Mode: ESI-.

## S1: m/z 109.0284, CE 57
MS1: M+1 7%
59.993:1 66.903:1 81.033:3[C5H5O- (loss of CO)] 91.018:4 109.029:100[C6H5O2- precursor]
ID: Ion formula C6H5O2-; adduct and structure open. Possibly formed in the source. (p = 0.92). Elutes at 22 s.

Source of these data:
Acquired on: Thermo Q Exactive HF hybrid Orbitrap
Material: bacterial growth medium
Run type: medium control
Medium: Brain Heart Infusion
Run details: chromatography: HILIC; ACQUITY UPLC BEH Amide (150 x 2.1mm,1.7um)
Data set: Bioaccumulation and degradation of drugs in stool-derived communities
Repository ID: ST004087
